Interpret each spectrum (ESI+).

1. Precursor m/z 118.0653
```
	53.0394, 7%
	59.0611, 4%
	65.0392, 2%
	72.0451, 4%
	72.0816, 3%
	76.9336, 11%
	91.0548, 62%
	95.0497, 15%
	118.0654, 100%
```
The ion is C8H8N+. Energy setting: 27.5.
Annotated peaks: 118.0654 C8H8N+ (precursor) | 91.0548 C7H7+ (loss of HCN) | 65.0392 C5H5+ (loss of C3H3N) | 53.0394 C4H5+ (loss of C4H3N)

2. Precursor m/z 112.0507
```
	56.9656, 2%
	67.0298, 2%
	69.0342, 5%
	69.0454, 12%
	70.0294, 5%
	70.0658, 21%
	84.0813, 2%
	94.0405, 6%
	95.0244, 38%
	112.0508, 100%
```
Ion C4H6N3O+, likely [M+H]+ of C4H5N3O; structure open. Energy setting: 27.5.
Annotated peaks: 112.0508 C4H6N3O+ (precursor) | 95.0244 C4H3N2O+ (loss of NH3) | 94.0405 C4H4N3+ (loss of H2O) | 70.0294 C3H4NO+ (loss of CH2N2) | 69.0454 C3H5N2+ (loss of HNCO) | 67.0298 C3H3N2+ (loss of CH3NO)
Possible structures for C4H5N3O [M+H]+ (probability): Cytosine, N=c1ccnc(O)[nH]1 0.28 | Isocytosine, Nc1nc(=O)cc[nH]1 0.06 | not listed 0.66

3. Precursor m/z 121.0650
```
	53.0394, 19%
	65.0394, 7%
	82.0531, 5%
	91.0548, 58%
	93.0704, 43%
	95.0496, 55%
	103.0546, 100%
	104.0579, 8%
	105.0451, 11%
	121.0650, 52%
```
The ion is C8H9O+. Energy setting: 27.5.
Annotated peaks: 121.0650 C8H9O+ (precursor) | 103.0546 C8H7+ (loss of H2O) | 95.0496 C6H7O+ (loss of C2H2) | 93.0704 C7H9+ (loss of CO) | 91.0548 C7H7+ (loss of CH2O) | 65.0394 C5H5+ (loss of C3H4O) | 53.0394 C4H5+ (loss of C4H4O)

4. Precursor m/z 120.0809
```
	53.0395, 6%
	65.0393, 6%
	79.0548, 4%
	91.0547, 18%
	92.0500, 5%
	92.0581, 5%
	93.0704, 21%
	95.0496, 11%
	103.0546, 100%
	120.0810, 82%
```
The ion is C8H10N+. Energy setting: 27.5.
Annotated peaks: 120.0810 C8H10N+ (precursor) | 103.0546 C8H7+ (loss of NH3) | 93.0704 C7H9+ (loss of HCN) | 92.0500 C6H6N+ (loss of C2H4) | 91.0547 C7H7+ (loss of CH3N) | 79.0548 C6H7+ (loss of C2H3N) | 65.0393 C5H5+ (loss of C3H5N) | 53.0395 C4H5+ (loss of C4H5N)

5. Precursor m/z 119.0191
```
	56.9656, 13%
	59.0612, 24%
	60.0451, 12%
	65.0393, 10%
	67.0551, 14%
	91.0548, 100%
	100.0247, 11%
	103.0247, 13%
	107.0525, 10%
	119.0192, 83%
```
Unknown. Energy setting: 27.5.

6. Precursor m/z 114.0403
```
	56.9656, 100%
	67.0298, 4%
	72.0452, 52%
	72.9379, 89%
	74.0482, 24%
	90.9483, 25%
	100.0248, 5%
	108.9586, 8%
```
No confident match or formula. Energy setting: 27.5.

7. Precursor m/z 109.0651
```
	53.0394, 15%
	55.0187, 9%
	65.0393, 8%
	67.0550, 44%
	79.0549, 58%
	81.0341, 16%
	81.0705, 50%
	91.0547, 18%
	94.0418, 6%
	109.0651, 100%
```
Ion C7H9O+, likely [M+H]+ of C7H8O; structure open. Energy setting: 27.5.
Annotated peaks: 109.0651 C7H9O+ (precursor) | 91.0547 C7H7+ (loss of H2O) | 81.0705 C6H9+ (loss of CO) | 81.0341 C5H5O+ (loss of C2H4) | 79.0549 C6H7+ (loss of CH2O) | 67.0550 C5H7+ (loss of C2H2O) | 65.0393 C5H5+ (loss of C2H4O) | 55.0187 C3H3O+ (loss of C4H6) | 53.0394 C4H5+ (loss of C3H4O)

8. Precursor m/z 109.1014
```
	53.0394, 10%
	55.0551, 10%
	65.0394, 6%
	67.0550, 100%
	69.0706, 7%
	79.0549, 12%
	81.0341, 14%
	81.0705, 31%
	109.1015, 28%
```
The ion is C8H13+. Energy setting: 27.5.
Annotated peaks: 109.1015 C8H13+ (precursor) | 81.0705 C6H9+ (loss of C2H4) | 79.0549 C6H7+ (loss of C2H6) | 69.0706 C5H9+ (loss of C3H4) | 67.0550 C5H7+ (loss of C3H6) | 65.0394 C5H5+ (loss of C3H8) | 55.0551 C4H7+ (loss of C4H6) | 53.0394 C4H5+ (loss of C4H8)

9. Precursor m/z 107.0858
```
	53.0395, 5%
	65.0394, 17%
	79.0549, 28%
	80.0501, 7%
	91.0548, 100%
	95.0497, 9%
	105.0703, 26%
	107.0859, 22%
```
The ion is C8H11+. Energy setting: 27.5.
Annotated peaks: 107.0859 C8H11+ (precursor) | 91.0548 C7H7+ (loss of CH4) | 79.0549 C6H7+ (loss of C2H4) | 65.0394 C5H5+ (loss of C3H6) | 53.0395 C4H5+ (loss of C4H6)
Possible structures for C8H12O [M+H-H2O]+ (probability): 2,5-dimethylcyclohexa-2,4-dien-1-ol, CC1=CC=C(C)C(O)C1 0.07 | 1,5-dimethylcyclohexa-2,4-dien-1-ol, CC1=CC=CC(C)(O)C1 0.06 | 1,4-dimethylcyclohexa-2,4-dien-1-ol, CC1=CCC(C)(O)C=C1 0.05 | not listed 0.82

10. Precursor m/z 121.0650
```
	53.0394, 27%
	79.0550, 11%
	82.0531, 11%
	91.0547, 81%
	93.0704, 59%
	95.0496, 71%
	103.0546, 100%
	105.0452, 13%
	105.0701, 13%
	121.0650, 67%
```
The ion is C8H9O+. Energy setting: 27.5.
Annotated peaks: 121.0650 C8H9O+ (precursor) | 103.0546 C8H7+ (loss of H2O) | 95.0496 C6H7O+ (loss of C2H2) | 93.0704 C7H9+ (loss of CO) | 91.0547 C7H7+ (loss of CH2O) | 79.0550 C6H7+ (loss of C2H2O) | 53.0394 C4H5+ (loss of C4H4O)

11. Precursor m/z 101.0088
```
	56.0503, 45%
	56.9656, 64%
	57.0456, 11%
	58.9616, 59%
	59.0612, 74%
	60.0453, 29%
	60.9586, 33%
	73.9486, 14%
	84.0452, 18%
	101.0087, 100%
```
Not annotated. Energy setting: 27.5.

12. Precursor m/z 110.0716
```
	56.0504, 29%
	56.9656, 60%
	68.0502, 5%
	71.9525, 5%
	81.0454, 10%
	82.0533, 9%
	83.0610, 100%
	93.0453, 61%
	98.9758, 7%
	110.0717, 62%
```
Ion C5H8N3+, likely [M+H]+ of C5H7N3; structure open. Energy setting: 27.5.
Annotated peaks: 110.0717 C5H8N3+ (precursor) | 93.0453 C5H5N2+ (loss of NH3) | 83.0610 C4H7N2+ (loss of HCN) | 81.0454 C4H5N2+ (loss of CH3N) | 68.0502 C4H6N+ (loss of CH2N2) | 56.0504 C3H6N+ (loss of C2H2N2)

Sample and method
Species named by the depositors: Sesbania cannabina
Instrument: Q Exactive
Study: Reference metabolome of Sesbania cannabina, several tissues, redundant spectra removed
